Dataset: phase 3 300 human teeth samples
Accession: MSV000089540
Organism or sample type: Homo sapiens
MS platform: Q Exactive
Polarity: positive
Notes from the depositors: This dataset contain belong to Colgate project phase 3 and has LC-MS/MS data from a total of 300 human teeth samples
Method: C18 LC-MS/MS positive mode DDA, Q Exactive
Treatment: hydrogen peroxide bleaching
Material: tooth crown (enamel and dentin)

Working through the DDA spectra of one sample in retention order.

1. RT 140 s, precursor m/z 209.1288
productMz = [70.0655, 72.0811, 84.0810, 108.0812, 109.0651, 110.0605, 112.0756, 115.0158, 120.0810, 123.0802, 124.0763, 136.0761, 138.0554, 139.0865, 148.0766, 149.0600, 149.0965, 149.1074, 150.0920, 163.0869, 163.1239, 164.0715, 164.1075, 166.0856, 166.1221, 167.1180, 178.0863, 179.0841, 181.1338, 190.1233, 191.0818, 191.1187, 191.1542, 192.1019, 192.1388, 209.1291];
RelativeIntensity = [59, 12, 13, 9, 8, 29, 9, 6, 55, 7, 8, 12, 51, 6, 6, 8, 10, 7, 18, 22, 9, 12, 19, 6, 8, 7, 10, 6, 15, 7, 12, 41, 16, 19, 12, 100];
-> Composition C11H17N2O2+; not identified further. Estimated probability 1.00.
Peak assignments: 70.0655 C4H8N+ loss of C7H9NO2; 72.0811 C4H10N+ loss of C7H7NO2; 84.0810 C5H10N+ loss of C6H7NO2; 108.0812 C7H10N+ loss of C4H7NO2; 109.0651 C7H9O+ loss of C4H8N2O; 110.0605 C6H8NO+ loss of C5H9NO; 112.0756 C6H10NO+ loss of C5H7NO; 120.0810 C8H10N+ loss of C3H7NO2; 123.0802 C8H11O+ loss of C3H6N2O; 124.0763 C7H10NO+ loss of C4H7NO; 136.0761 C8H10NO+ loss of C3H7NO; 138.0554 C7H8NO2+ loss of C4H9N; 139.0865 C7H11N2O+ loss of C4H6O; 148.0766 C9H10NO+ loss of C2H7NO; 149.0600 C9H9O2+ loss of C2H8N2; 149.0965 C10H13O+ loss of CH4N2O; 149.1074 C9H13N2+ loss of C2H4O2; 150.0920 C9H12NO+ loss of C2H5NO; 163.0869 C9H11N2O+ loss of C2H6O; 163.1239 C10H15N2+ loss of CH2O2; 164.0715 C9H10NO2+ loss of C2H7N; 164.1075 C10H14NO+ loss of CH3NO; 166.1221 C10H16NO+ loss of HNCO; 167.1180 C9H15N2O+ loss of C2H2O; 178.0863 C10H12NO2+ loss of CH5N; 181.1338 C10H17N2O+ loss of CO; 191.1187 C11H15N2O+ loss of H2O; 192.1019 C11H14NO2+ loss of NH3; 209.1291 C11H17N2O2+ precursor

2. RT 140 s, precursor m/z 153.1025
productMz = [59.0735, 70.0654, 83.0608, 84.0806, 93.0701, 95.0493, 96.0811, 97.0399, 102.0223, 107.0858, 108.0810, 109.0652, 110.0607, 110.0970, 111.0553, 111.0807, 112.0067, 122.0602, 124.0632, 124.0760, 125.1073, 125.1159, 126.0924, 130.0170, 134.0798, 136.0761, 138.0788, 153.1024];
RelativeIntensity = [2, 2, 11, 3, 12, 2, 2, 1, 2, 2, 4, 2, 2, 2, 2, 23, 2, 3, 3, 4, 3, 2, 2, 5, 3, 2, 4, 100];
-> Composition C8H13N2O+; not identified further. Estimated probability 0.99.
Peak assignments: 70.0654 C4H8N+ loss of C4H5NO; 83.0608 C4H7N2+ loss of C4H6O; 84.0806 C5H10N+ loss of C3H3NO; 93.0701 C7H9+ loss of CH4N2O; 95.0493 C6H7O+ loss of C2H6N2; 96.0811 C6H10N+ loss of C2H3NO; 97.0399 C4H5N2O+ loss of C4H8; 108.0810 C7H10N+ loss of CH3NO; 109.0652 C7H9O+ loss of CH4N2; 110.0607 C6H8NO+ loss of C2H5N; 110.0970 C7H12N+ loss of HNCO; 111.0553 C5H7N2O+ loss of C3H6; 111.0807 C7H11O+ loss of CH2N2; 122.0602 C7H8NO+ loss of CH5N; 124.0632 C6H8N2O+•; 124.0760 C7H10NO+ loss of CH3N; 125.1073 C7H13N2+ loss of CO; 126.0924 C7H12NO+ loss of HCN; 136.0761 C8H10NO+ loss of NH3; 138.0788 C7H10N2O+•; 153.1024 C8H13N2O+ precursor

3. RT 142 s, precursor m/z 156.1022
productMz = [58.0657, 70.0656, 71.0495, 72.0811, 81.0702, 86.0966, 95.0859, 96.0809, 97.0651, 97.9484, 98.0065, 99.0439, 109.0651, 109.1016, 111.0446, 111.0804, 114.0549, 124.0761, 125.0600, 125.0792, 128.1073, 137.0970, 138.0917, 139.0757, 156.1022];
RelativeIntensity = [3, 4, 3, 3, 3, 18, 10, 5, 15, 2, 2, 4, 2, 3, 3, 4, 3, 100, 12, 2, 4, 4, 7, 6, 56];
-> Ion C8H14NO2+, likely [M+H]+ of C8H13NO2; structure open. Estimated probability 0.88.
Peak assignments: 70.0656 C4H8N+ loss of C4H6O2; 86.0966 C5H12N+ loss of C3H2O2; 95.0859 C7H11+ loss of CH3NO2; 96.0809 C6H10N+ loss of C2H4O2; 97.0651 C6H9O+ loss of C2H5NO; 124.0761 C7H10NO+ loss of CH4O; 125.0600 C7H9O2+ loss of CH5N; 138.0917 C8H12NO+ loss of H2O; 139.0757 C8H11O2+ loss of NH3; 156.1022 C8H14NO2+ precursor

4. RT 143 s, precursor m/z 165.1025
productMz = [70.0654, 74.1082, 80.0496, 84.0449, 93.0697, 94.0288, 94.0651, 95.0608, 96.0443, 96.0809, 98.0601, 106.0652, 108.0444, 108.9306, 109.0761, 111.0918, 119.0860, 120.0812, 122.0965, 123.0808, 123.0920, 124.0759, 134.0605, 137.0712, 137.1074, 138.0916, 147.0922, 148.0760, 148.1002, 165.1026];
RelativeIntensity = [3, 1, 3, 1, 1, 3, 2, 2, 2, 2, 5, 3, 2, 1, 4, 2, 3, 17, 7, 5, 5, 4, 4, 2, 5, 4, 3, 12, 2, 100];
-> Composition C9H13N2O+; not identified further. Estimated probability 1.00.
Peak assignments: 70.0654 C4H8N+ loss of C5H5NO; 80.0496 C5H6N+ loss of C4H7NO; 84.0449 C4H6NO+ loss of C5H7N; 93.0697 C7H9+ loss of C2H4N2O; 94.0288 C5H4NO+ loss of C4H9N; 94.0651 C6H8N+ loss of C3H5NO; 95.0608 C5H7N2+ loss of C4H6O; 96.0443 C5H6NO+ loss of C4H7N; 96.0809 C6H10N+ loss of C3H3NO; 98.0601 C5H8NO+ loss of C4H5N; 106.0652 C7H8N+ loss of C2H5NO; 108.0444 C6H6NO+ loss of C3H7N; 109.0761 C6H9N2+ loss of C3H4O; 111.0918 C6H11N2+ loss of C3H2O; 120.0812 C8H10N+ loss of CH3NO; 122.0965 C8H12N+ loss of HNCO; 123.0808 C8H11O+ loss of CH2N2; 123.0920 C7H11N2+ loss of C2H2O; 124.0759 C7H10NO+ loss of C2H3N; 134.0605 C8H8NO+ loss of CH5N; 137.0712 C7H9N2O+ loss of C2H4; 137.1074 C8H13N2+ loss of CO; 138.0916 C8H12NO+ loss of HCN; 147.0922 C9H11N2+ loss of H2O; 148.0760 C9H10NO+ loss of NH3; 148.1002 C9H12N2+•; 165.1026 C9H13N2O+ precursor

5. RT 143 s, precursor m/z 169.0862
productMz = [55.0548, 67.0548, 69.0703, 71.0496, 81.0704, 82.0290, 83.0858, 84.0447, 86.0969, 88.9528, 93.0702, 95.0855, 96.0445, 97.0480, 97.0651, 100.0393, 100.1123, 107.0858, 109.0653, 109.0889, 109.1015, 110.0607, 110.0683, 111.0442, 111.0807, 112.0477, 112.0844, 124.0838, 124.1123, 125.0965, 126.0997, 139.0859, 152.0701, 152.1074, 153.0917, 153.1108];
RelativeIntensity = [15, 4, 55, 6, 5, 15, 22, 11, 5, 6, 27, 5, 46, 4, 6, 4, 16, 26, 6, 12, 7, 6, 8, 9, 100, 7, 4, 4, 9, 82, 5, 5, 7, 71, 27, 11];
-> Composition C9H13O3+; not identified further. Estimated probability 0.99.
Peak assignments: 55.0548 C4H7+ loss of C5H6O3; 67.0548 C5H7+ loss of C4H6O3; 69.0703 C5H9+ loss of C4H4O3; 71.0496 C4H7O+ loss of C5H6O2; 81.0704 C6H9+ loss of C3H4O3; 83.0858 C6H11+ loss of C3H2O3; 93.0702 C7H9+ loss of C2H4O3; 95.0855 C7H11+ loss of C2H2O3; 97.0651 C6H9O+ loss of C3H4O2; 107.0858 C8H11+ loss of CH2O3; 109.0653 C7H9O+ loss of C2H4O2; 111.0442 C6H7O2+ loss of C3H6O; 111.0807 C7H11O+ loss of C2H2O2; 125.0965 C8H13O+ loss of CO2

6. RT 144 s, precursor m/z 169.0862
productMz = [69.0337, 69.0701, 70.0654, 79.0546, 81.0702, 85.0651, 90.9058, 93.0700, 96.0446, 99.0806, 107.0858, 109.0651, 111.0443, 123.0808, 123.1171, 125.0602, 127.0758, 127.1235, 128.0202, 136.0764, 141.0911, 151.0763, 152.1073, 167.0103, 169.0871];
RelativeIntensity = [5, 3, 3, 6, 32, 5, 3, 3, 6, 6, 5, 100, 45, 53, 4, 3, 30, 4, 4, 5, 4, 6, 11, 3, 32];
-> Composition C9H13O3+; not identified further. Estimated probability 1.00.
Peak assignments: 69.0337 C4H5O+ loss of C5H8O2; 79.0546 C6H7+ loss of C3H6O3; 81.0702 C6H9+ loss of C3H4O3; 85.0651 C5H9O+ loss of C4H4O2; 99.0806 C6H11O+ loss of C3H2O2; 107.0858 C8H11+ loss of CH2O3; 109.0651 C7H9O+ loss of C2H4O2; 111.0443 C6H7O2+ loss of C3H6O; 123.0808 C8H11O+ loss of CH2O2; 127.0758 C7H11O2+ loss of C2H2O; 151.0763 C9H11O2+ loss of H2O; 169.0871 C9H13O3+ precursor

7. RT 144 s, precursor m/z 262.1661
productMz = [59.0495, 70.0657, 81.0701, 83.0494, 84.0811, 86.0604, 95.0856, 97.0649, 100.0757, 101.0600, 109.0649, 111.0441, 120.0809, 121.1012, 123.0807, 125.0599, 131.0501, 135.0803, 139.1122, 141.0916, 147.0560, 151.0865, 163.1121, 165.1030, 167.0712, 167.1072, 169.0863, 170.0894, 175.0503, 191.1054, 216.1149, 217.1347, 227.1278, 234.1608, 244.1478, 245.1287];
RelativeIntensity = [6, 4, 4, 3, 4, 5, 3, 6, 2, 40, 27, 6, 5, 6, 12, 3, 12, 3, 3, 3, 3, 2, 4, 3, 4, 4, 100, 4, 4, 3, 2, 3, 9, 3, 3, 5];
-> Ion C12H24NO5+, likely [M+NH4]+ of C12H20O5; structure open. Estimated probability 0.94.
Peak assignments: 59.0495 C3H7O+; 97.0649 C6H9O+ loss of C6H15NO4; 101.0600 C5H9O2+ loss of C7H15NO3; 109.0649 C7H9O+ loss of C5H15NO4; 111.0441 C6H7O2+ loss of C6H17NO3; 121.1012 C9H13+ loss of C3H11NO5; 123.0807 C8H11O+ loss of C4H13NO4; 131.0501 C9H7O+ loss of C3H17NO4; 163.1121 C11H15O+ loss of CH9NO4; 167.0712 C9H11O3+ loss of C3H13NO2; 169.0863 C9H13O3+ loss of C3H11NO2; 227.1278 C12H19O4+ loss of H2O + NH3

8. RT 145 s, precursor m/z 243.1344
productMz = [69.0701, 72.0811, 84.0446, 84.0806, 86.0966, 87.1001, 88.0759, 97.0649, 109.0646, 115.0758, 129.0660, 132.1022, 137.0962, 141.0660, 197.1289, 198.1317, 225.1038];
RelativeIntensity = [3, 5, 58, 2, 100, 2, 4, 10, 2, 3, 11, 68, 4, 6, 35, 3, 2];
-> Ion C11H19N2O4+, likely [M+H]+ of C11H18N2O4; structure open. Estimated probability 0.90.
Peak assignments: 72.0811 C4H10N+ loss of C7H9NO4; 84.0446 C4H6NO+ loss of C7H13NO3; 86.0966 C5H12N+ loss of C6H7NO4; 97.0649 C6H9O+ loss of C5H10N2O3; 129.0660 C5H9N2O2+ loss of C6H10O2; 132.1022 C6H14NO2+ loss of C5H5NO2; 141.0660 C6H9N2O2+ loss of C5H10O2; 197.1289 C10H17N2O2+ loss of CH2O2
Possible structures for C11H18N2O4 [M+H]+ (probability): Pyroglutamylleucine, CC(C)CC(NC(=O)C1CCC(=O)N1)C(=O)O, p=0.13; CC(C)CC1NC(=O)C(CCC(=O)O)NC1=O, p=0.03; none of these, p=0.84

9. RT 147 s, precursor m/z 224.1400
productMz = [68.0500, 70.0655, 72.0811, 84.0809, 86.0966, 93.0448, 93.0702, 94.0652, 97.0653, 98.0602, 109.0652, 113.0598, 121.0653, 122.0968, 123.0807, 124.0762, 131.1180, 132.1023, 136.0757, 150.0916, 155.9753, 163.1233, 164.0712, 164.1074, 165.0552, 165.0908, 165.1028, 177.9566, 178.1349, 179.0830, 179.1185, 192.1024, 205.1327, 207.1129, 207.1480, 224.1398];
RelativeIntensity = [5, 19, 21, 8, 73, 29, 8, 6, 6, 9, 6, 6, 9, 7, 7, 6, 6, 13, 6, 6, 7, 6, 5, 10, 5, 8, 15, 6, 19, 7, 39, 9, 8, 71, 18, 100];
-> Ion C11H18N3O2+, likely [M+H]+ of C11H17N3O2; structure open. Estimated probability 0.79.
Peak assignments: 68.0500 C4H6N+ loss of C7H12N2O2; 70.0655 C4H8N+ loss of C7H10N2O2; 72.0811 C4H10N+ loss of C7H8N2O2; 84.0809 C5H10N+ loss of C6H8N2O2; 86.0966 C5H12N+ loss of C6H6N2O2; 93.0448 C5H5N2+ loss of C6H13NO2; 93.0702 C7H9+ loss of C4H9N3O2; 94.0652 C6H8N+ loss of C5H10N2O2; 97.0653 C6H9O+ loss of C5H9N3O; 98.0602 C5H8NO+ loss of C6H10N2O; 109.0652 C7H9O+ loss of C4H9N3O; 113.0598 C6H9O2+ loss of C5H9N3; 121.0653 C8H9O+ loss of C3H9N3O; 122.0968 C8H12N+ loss of C3H6N2O2; 123.0807 C8H11O+ loss of C3H7N3O; 124.0762 C7H10NO+ loss of C4H8N2O; 131.1180 C6H15N2O+ loss of C5H3NO; 132.1023 C6H14NO2+ loss of C5H4N2; 136.0757 C8H10NO+ loss of C3H8N2O; 150.0916 C9H12NO+ loss of C2H6N2O; 163.1233 C10H15N2+ loss of CH3NO2; 164.0712 C9H10NO2+ loss of C2H8N2; 164.1074 C10H14NO+ loss of CH4N2O; 165.0908 C10H13O2+ loss of CH5N3; 165.1028 C9H13N2O+ loss of C2H5NO; 178.1349 C10H16N3+ loss of CH2O2; 179.1185 C10H15N2O+ loss of CH3NO; 207.1129 C11H15N2O2+ loss of NH3; 224.1398 C11H18N3O2+ precursor

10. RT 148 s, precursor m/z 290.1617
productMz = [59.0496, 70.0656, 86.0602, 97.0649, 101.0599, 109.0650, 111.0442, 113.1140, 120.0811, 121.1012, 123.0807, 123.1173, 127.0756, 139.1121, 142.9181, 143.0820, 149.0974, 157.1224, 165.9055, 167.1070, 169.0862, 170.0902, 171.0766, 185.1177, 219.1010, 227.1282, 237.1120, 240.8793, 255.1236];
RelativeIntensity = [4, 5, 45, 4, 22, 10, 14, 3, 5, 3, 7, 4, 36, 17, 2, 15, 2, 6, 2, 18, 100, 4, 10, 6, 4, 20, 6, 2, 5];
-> Composition C13H24NO6+; not identified further. Estimated probability 0.99.
Peak assignments: 101.0599 C5H9O2+ loss of C8H15NO4; 109.0650 C7H9O+ loss of C6H15NO5; 111.0442 C6H7O2+ loss of C7H17NO4; 123.0807 C8H11O+ loss of C5H13NO5; 127.0756 C7H11O2+ loss of C6H13NO4; 139.1121 C9H15O+ loss of C4H9NO5; 157.1224 C9H17O2+ loss of C4H7NO4; 167.1070 C10H15O2+ loss of C3H9NO4; 169.0862 C9H13O3+ loss of C4H11NO3; 185.1177 C10H17O3+ loss of C3H7NO3; 227.1282 C12H19O4+ loss of CH5NO2; 237.1120 C13H17O4+ loss of 2 H2O + NH3; 255.1236 C13H19O5+ loss of H2O + NH3

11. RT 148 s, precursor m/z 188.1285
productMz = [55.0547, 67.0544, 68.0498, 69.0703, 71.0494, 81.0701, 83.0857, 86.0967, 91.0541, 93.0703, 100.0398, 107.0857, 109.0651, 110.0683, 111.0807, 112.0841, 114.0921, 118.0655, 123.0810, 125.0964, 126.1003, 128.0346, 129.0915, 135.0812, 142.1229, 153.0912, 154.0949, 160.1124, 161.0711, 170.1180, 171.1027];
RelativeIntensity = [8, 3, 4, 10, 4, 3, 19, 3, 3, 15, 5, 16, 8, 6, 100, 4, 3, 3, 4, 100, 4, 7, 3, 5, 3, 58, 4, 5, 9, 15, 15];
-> Composition C9H18NO3+; not identified further. Likely class: Lactones. Estimated probability 1.00.
Peak assignments: 55.0547 C4H7+ loss of C5H11NO3; 69.0703 C5H9+ loss of C4H9NO3; 83.0857 C6H11+ loss of C3H7NO3; 93.0703 C7H9+ loss of C2H9NO3; 107.0857 C8H11+ loss of CH7NO3; 109.0651 C7H9O+ loss of C2H9NO2; 111.0807 C7H11O+ loss of C2H7NO2; 123.0810 C8H11O+ loss of CH7NO2; 125.0964 C8H13O+ loss of CH5NO2; 135.0812 C9H11O+ loss of 2 H2O + NH3; 153.0912 C9H13O2+ loss of H2O + NH3; 170.1180 C9H16NO2+ loss of H2O; 171.1027 C9H15O3+ loss of NH3

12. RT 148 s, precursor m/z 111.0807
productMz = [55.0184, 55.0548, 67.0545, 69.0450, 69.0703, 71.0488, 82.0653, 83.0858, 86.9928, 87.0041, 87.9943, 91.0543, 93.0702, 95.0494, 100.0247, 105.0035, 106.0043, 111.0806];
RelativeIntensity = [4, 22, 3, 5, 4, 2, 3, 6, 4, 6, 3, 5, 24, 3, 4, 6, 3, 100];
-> Composition C7H11O+; not identified further. Estimated probability 1.00.
Peak assignments: 55.0184 C3H3O+ loss of C4H8; 55.0548 C4H7+ loss of C3H4O; 67.0545 C5H7+ loss of C2H4O; 69.0703 C5H9+ loss of C2H2O; 71.0488 C4H7O+ loss of C3H4; 83.0858 C6H11+ loss of CO; 93.0702 C7H9+ loss of H2O; 95.0494 C6H7O+ loss of CH4; 111.0806 C7H11O+ precursor

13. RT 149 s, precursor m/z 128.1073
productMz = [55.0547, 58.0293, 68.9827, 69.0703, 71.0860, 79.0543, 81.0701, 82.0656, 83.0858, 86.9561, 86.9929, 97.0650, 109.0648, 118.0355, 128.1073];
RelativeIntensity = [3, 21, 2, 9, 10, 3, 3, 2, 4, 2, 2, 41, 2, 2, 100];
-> Composition C7H14NO+; not identified further. Estimated probability 1.00.
Peak assignments: 55.0547 C4H7+ loss of C3H7NO; 58.0293 C2H4NO+ loss of C5H10; 69.0703 C5H9+ loss of C2H5NO; 71.0860 C5H11+ loss of C2H3NO; 79.0543 C6H7+ loss of CH7NO; 81.0701 C6H9+ loss of CH5NO; 82.0656 C5H8N+ loss of C2H6O; 83.0858 C6H11+ loss of CH3NO; 97.0650 C6H9O+ loss of CH5N; 128.1073 C7H14NO+ precursor

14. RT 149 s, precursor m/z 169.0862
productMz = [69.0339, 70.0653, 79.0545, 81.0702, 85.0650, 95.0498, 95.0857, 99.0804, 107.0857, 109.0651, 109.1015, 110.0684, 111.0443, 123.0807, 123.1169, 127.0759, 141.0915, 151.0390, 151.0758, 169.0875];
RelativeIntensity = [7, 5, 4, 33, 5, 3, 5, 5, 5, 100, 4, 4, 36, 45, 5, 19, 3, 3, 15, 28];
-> Composition C9H13O3+; not identified further. Estimated probability 1.00.
Peak assignments: 69.0339 C4H5O+ loss of C5H8O2; 81.0702 C6H9+ loss of C3H4O3; 85.0650 C5H9O+ loss of C4H4O2; 95.0857 C7H11+ loss of C2H2O3; 99.0804 C6H11O+ loss of C3H2O2; 107.0857 C8H11+ loss of CH2O3; 109.0651 C7H9O+ loss of C2H4O2; 111.0443 C6H7O2+ loss of C3H6O; 123.0807 C8H11O+ loss of CH2O2; 127.0759 C7H11O2+ loss of C2H2O; 151.0758 C9H11O2+ loss of H2O; 169.0875 C9H13O3+ precursor

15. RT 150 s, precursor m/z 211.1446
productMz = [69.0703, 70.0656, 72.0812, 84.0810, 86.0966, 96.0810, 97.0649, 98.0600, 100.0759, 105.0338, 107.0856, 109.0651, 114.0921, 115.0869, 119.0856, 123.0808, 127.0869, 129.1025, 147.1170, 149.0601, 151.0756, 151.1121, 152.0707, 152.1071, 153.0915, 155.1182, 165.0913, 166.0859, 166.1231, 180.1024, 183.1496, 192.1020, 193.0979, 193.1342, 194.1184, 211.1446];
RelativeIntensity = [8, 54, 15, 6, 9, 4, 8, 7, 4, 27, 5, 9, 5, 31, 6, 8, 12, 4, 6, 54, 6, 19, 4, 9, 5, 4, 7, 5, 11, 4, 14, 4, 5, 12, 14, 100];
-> Ion C11H19N2O2+, likely [M+H]+ of C11H18N2O2; structure open. Estimated probability 0.84.
Peak assignments: 69.0703 C5H9+ loss of C6H10N2O2; 70.0656 C4H8N+ loss of C7H11NO2; 72.0812 C4H10N+ loss of C7H9NO2; 84.0810 C5H10N+ loss of C6H9NO2; 86.0966 C5H12N+ loss of C6H7NO2; 96.0810 C6H10N+ loss of C5H9NO2; 97.0649 C6H9O+ loss of C5H10N2O; 98.0600 C5H8NO+ loss of C6H11NO; 100.0759 C5H10NO+ loss of C6H9NO; 105.0338 C7H5O+ loss of C4H14N2O; 107.0856 C8H11+ loss of C3H8N2O2; 109.0651 C7H9O+ loss of C4H10N2O; 114.0921 C6H12NO+ loss of C5H7NO; 115.0869 C5H11N2O+ loss of C6H8O; 119.0856 C9H11+ loss of C2H8N2O2; 123.0808 C8H11O+ loss of C3H8N2O; 127.0869 C6H11N2O+ loss of C5H8O; 129.1025 C6H13N2O+ loss of C5H6O; 151.0756 C9H11O2+ loss of C2H8N2; 151.1121 C10H15O+ loss of CH4N2O; 152.0707 C8H10NO2+ loss of C3H9N; 152.1071 C9H14NO+ loss of C2H5NO; 153.0915 C9H13O2+ loss of C2H6N2; 155.1182 C8H15N2O+ loss of C3H4O; 165.0913 C10H13O2+ loss of CH6N2; 166.0859 C9H12NO2+ loss of C2H7N; 166.1231 C10H16NO+ loss of CH3NO; 180.1024 C10H14NO2+ loss of CH5N; 183.1496 C10H19N2O+ loss of CO; 193.1342 C11H17N2O+ loss of H2O; 194.1184 C11H16NO2+ loss of NH3; 211.1446 C11H19N2O2+ precursor
Possible structures for C11H18N2O2 [M+H]+ (probability): Cyclo(proline-leucine), CC(C)CC1NC(=O)C2CCCN2C1=O, p=0.45; CCCC=CC(=O)NC1CCCNC1=O (in silico), p=0.03; none of these, p=0.52

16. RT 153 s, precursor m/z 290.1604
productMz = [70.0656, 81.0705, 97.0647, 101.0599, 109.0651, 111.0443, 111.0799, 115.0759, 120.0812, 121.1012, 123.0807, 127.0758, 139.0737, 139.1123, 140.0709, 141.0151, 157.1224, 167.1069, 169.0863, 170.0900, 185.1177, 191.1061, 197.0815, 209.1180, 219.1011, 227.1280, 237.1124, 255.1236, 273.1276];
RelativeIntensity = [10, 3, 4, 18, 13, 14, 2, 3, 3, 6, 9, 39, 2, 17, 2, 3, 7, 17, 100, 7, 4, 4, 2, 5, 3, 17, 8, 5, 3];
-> Ion C13H24NO6+, likely [M+NH4]+ of C13H20O6; structure open. Estimated probability 0.92.
Peak assignments: 101.0599 C5H9O2+ loss of C8H15NO4; 109.0651 C7H9O+ loss of C6H15NO5; 111.0443 C6H7O2+ loss of C7H17NO4; 121.1012 C9H13+ loss of C4H11NO6; 123.0807 C8H11O+ loss of C5H13NO5; 127.0758 C7H11O2+ loss of C6H13NO4; 139.1123 C9H15O+ loss of C4H9NO5; 157.1224 C9H17O2+ loss of C4H7NO4; 167.1069 C10H15O2+ loss of C3H9NO4; 169.0863 C9H13O3+ loss of C4H11NO3; 209.1180 C12H17O3+ loss of CH7NO3; 227.1280 C12H19O4+ loss of CH5NO2; 237.1124 C13H17O4+ loss of 2 H2O + NH3; 255.1236 C13H19O5+ loss of H2O + NH3
Possible structures for C13H20O6 [M+NH4]+ (probability): 6,8-dioxotridecanedioic acid, O=C(O)CCCCC(=O)CC(=O)CCCCC(=O)O, p=0.05; CCC1CC(=O)OC(C)CC(=O)OC(C)CC(=O)O1, p=0.03; CC(C)(CC(=O)CC(=O)CC(C)(C)C(=O)O)C(=O)O (in silico), p=0.03; none of these, p=0.89

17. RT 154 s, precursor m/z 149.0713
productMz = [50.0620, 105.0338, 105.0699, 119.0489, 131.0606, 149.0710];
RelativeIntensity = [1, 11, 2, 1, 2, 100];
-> Ion C8H9N2O+, likely [M+H]+ of C8H8N2O; structure open. Estimated probability 0.92.
Peak assignments: 105.0338 C7H5O+ loss of CH4N2; 131.0606 C8H7N2+ loss of H2O; 149.0710 C8H9N2O+ precursor

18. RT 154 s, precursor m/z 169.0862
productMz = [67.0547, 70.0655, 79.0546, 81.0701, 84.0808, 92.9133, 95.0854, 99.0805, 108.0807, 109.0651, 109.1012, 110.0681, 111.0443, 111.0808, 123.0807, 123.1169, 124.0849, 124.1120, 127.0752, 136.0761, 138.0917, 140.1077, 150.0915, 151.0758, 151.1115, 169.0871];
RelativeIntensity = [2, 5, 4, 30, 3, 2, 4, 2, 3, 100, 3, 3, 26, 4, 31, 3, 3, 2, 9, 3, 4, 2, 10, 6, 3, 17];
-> Composition C9H13O3+; not identified further. Estimated probability 1.00.
Peak assignments: 81.0701 C6H9+ loss of C3H4O3; 109.0651 C7H9O+ loss of C2H4O2; 111.0443 C6H7O2+ loss of C3H6O; 111.0808 C7H11O+ loss of C2H2O2; 123.0807 C8H11O+ loss of CH2O2; 127.0752 C7H11O2+ loss of C2H2O; 151.0758 C9H11O2+ loss of H2O; 169.0871 C9H13O3+ precursor
